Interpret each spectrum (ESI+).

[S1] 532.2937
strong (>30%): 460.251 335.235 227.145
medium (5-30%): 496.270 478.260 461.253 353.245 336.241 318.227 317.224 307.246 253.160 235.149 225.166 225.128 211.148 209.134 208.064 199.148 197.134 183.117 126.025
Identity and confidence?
Fragments: 460.251 C26H38NO4S+, 335.235 C24H31O+, 317.224 C24H29+. C26H46NO8S+; most likely C26H45NO8S as [M+H]+. No structure assigned. Likely class: Steroids and steroid derivatives. tR 207 s.
Candidates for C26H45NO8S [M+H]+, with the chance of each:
  CC(CCC(=O)NCCS(=O)(=O)O)C1CCC2(O)C3C(O)CC4CC(O)CC(O)C4(C)C3CCC12C (0.04)
  CC(CCC(=O)NCCS(=O)(=O)O)C1CCC2C3C(O)C(O)C4CC(O)CCC4(C)C3CC(O)C12C (in silico) (0.03)
  CC(CCC(=O)NCCS(=O)(=O)O)C1CCC2C3C(O)CC4CC(O)CC(O)C4(C)C3CC(O)C12C (in silico) (0.03)
  something else (0.90)

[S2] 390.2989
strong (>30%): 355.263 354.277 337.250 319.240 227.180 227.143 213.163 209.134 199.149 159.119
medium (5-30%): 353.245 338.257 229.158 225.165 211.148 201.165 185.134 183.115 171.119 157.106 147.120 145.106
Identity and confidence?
Level 3: related to the [M+H-H2O]+ ion of glycocholic acid, CC(CCC(=O)NCC(=O)O)C1CCC2C3C(O)CC4CC(O)CCC4(C)C3CC(O)C12C, with -C2H2O2 (-58.0055 Da). That gives C24H40NO3+. The scaffold is a hypothesis. tR 274 s.

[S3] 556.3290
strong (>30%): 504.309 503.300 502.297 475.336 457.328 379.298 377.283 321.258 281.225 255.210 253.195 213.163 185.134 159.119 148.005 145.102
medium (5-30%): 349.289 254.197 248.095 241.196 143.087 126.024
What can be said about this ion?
Peaks explained: 502.297 C29H44NO4S+, 253.195 C19H25+. Ion formula C29H50NO7S+; adduct and structure open. Likely class: Steroids and steroid derivatives. tR 300 s.

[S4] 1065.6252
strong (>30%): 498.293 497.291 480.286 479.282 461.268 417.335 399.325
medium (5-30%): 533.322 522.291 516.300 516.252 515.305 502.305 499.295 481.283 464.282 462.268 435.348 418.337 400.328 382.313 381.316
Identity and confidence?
Fragment formulas: 461.268 C30H37O4+, 417.335 C27H45O3+, 399.325 C27H43O2+. Ion formula C54H97O16S2+; adduct and structure open. Likely class: Steroids and steroid derivatives. tR 289 s.
Candidates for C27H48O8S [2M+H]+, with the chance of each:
  5b-Cyprinol sulfate, CC(CCCC(CO)COS(=O)(=O)O)C1CCC2C3C(O)CC4CC(O)CCC4(C)C3CC(O)C12C (0.24)
  CC(CCCC(CO)COS(=O)(=O)O)C1CCC2C3C(O)CC4CC(O)CCC4(C)C3C(O)CC12C (0.07)
  CC(CCCC(C)(O)COS(=O)(=O)O)C1CCC2C3C(O)CC4CC(O)CCC4(C)C3CC(O)C12C (0.03)
  something else (0.66)

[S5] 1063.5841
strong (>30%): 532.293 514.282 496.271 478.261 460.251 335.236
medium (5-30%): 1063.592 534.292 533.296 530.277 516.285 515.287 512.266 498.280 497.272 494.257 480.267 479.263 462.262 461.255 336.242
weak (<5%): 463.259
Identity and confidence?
Ion formula C52H91N2O16S2+; adduct and structure open. Likely class: Steroids and steroid derivatives. tR 226 s.

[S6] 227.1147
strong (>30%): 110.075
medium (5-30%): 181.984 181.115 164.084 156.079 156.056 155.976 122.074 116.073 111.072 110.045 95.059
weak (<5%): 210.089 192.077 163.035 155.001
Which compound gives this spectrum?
Fragment formulas: 210.089 C9H12N3O3+, 164.084 C8H10N3O+, 156.056 C9H6N3+, 95.059 C5H7N2+. C9H15N4O3+; most likely C9H14N4O3 as [M+H]+. No structure assigned. tR 83 s.
Candidates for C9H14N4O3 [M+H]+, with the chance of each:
  Carnosine, NCCC(=O)NC(Cc1cnc[nH]1)C(=O)O (0.13)
  something else (0.87)

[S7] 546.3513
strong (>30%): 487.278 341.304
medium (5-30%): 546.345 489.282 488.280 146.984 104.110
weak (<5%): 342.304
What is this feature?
Peaks explained: 487.278 C23H45NaO7P+, 341.304 C21H41O3+, 146.984 C4H4O4P+. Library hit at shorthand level: LPC 18:0 | C26H54NO7P | [M+Na]+. Compound class: lysophosphatidylcholine. tR 383 s.

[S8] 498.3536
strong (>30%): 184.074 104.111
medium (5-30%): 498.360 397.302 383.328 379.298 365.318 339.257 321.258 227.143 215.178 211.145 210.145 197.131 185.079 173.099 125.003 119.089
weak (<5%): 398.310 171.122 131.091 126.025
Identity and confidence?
Assigned ions: 379.298 C20H44O4P+, 365.318 C20H46O3P+, 321.258 C17H38O3P+, 211.145 C9H24O3P+. Ion formula C24H53NO7P+; adduct and structure open. Likely class: Glycerophospholipids. tR 334 s.
Candidates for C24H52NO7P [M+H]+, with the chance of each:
  CCCCCCCCOCC(COP(=O)([O-])OCC[N+](C)(C)C)OCCCCCCCCO (in silico) (0.06)
  1-O-(1-hydroxyhexadecyl)-glycero-3-phosphocholine, CCCCCCCCCCCCCCCC(O)OCC(O)COP(=O)([O-])OCC[N+](C)(C)C (0.05)
  CCCCCCCCCCCCCCCCOOCC(O)COP(=O)([O-])OCC[N+](C)(C)C (0.04)
  something else (0.85)

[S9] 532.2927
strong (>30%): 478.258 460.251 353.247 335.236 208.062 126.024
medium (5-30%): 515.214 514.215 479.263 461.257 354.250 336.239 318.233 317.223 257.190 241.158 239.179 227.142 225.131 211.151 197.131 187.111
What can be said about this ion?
Main product ions: 460.251 C26H38NO4S+, 353.247 C24H33O2+, 335.236 C24H31O+, 227.142 C16H19O+, 197.131 C15H17+, 187.111 C13H15O+. C26H46NO8S+; most likely C26H45NO8S as [M+H]+. No structure assigned. Likely class: Steroids and steroid derivatives. tR 203 s.
Candidates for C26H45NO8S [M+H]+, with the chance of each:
  CC(CCC(=O)NCCS(=O)(=O)O)C1CCC2C3C(O)CC4C(O)C(O)CCC4(C)C3CC(O)C12C (0.05)
  CC(CCC(=O)NCCS(=O)(=O)O)C1CCC2C3C(O)C(O)C4CC(O)CCC4(C)C3CC(O)C12C (in silico) (0.04)
  CC(CCC(=O)NCCS(=O)(=O)O)C1CCC2(O)C3C(O)CC4CC(O)CC(O)C4(C)C3CCC12C (0.04)
  something else (0.87)

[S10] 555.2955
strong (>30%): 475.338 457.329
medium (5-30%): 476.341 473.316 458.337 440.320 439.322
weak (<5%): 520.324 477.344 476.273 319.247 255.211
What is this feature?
C27H48NaO8S+; most likely C27H48O8S as [M+Na]+. No structure assigned. Likely class: Steroids and steroid derivatives. tR 284 s.

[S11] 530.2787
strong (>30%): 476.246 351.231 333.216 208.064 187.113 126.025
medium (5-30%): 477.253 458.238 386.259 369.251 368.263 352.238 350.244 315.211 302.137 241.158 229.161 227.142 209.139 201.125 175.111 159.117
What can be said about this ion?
Peaks explained: 476.246 C26H38NO5S+, 352.238 C16H34NO7+, 351.231 C24H31O2+, 227.142 C16H19O+, 208.064 C7H14NO4S+, 187.113 C13H15O+. C26H44NO8S+; most likely C26H43NO8S as [M+H]+. No structure assigned. Likely class: Steroids and steroid derivatives. tR 193 s.
Candidates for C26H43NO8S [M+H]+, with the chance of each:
  CC(CCC(=O)NCCS(=O)(=O)O)C1CCC2C3C(O)C(O)C4CC(=O)CCC4(C)C3CC(O)C12C (0.19)
  something else (0.81)

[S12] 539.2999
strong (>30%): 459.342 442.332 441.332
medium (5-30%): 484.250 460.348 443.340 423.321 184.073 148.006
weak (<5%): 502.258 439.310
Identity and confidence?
Fragments: 459.342 C27H48NaO4+, 441.332 C27H46NaO3+. C27H48NaO7S+; most likely C27H48O7S as [M+Na]+. No structure assigned. Likely class: Steroids and steroid derivatives. tR 318 s.

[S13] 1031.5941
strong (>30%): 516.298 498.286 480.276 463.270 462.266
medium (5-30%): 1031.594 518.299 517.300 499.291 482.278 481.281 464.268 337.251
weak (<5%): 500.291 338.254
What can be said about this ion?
Ion formula C52H91N2O14S2+; adduct and structure open. Likely class: Steroids and steroid derivatives. tR 263 s.

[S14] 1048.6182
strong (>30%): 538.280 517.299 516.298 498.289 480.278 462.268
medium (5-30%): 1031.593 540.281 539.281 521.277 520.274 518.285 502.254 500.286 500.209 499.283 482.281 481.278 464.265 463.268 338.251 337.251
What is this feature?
Ion formula C52H94N3O14S2+; adduct and structure open. This ion alone may not settle the call. tR 250 s.

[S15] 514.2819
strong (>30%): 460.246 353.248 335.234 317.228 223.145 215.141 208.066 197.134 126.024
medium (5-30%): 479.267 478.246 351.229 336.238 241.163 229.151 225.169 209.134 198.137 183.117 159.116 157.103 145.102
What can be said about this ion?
Fragment formulas: 353.248 C24H33O2+, 335.234 C24H31O+, 208.066 C7H14NO4S+, 197.134 C15H17+, 157.103 C12H13+, 126.024 C2H8NO3S+. C26H44NO7S+; most likely C26H43NO7S as [M+H]+. No structure assigned. Likely class: Steroids and steroid derivatives. tR 193 s.
Candidates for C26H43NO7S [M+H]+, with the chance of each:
  7-oxo-taurodeoxycholate, CC(CCC(=O)NCCS(=O)(=O)O)C1CCC2C3C(=O)CC4CC(O)CCC4(C)C3CC(O)C12C (0.13)
  something else (0.87)

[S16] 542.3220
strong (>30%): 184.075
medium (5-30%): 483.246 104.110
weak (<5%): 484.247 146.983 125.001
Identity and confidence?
Main product ions: 483.246 C23H41NaO7P+, 146.983 C2H5NaO4P+. Ion formula C26H50NNaO7P+; adduct and structure open. Likely class: Glycerophospholipids. tR 346 s.

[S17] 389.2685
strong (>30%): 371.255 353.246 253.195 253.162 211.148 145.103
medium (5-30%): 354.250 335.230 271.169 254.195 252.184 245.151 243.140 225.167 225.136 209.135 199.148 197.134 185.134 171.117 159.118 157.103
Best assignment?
Fragments: 371.255 C24H35O3+, 353.246 C24H33O2+, 253.195 C19H25+, 211.148 C16H19+. Ion formula C24H37O4+; adduct and structure open. Likely class: Steroids and steroid derivatives. tR 267 s.

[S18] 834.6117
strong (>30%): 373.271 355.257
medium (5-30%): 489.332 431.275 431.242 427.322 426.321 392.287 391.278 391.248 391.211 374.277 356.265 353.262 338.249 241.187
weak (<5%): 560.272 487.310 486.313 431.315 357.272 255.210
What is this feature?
Fragment formulas: 431.275 C33H35+, 427.322 C28H43O3+, 373.271 C24H37O3+. Ion formula C48H84NO10+; adduct and structure open. tR 301 s.

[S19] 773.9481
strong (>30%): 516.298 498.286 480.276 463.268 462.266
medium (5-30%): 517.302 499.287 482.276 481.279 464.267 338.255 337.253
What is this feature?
No annotation. tR 235 s.

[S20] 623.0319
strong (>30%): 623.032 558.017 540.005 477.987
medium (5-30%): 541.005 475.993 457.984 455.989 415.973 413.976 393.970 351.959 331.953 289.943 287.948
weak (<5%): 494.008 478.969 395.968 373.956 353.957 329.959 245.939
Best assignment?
Unassigned. tR 130 s.

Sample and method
Source given for the study: animalia
Instrument: maXis
Preparation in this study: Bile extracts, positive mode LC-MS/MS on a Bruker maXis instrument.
Run details: material: bile; method: positive mode LC-MS/MS, maXis
Title: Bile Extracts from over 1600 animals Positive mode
Tags: Bile Acids, Animals, Bile Salts
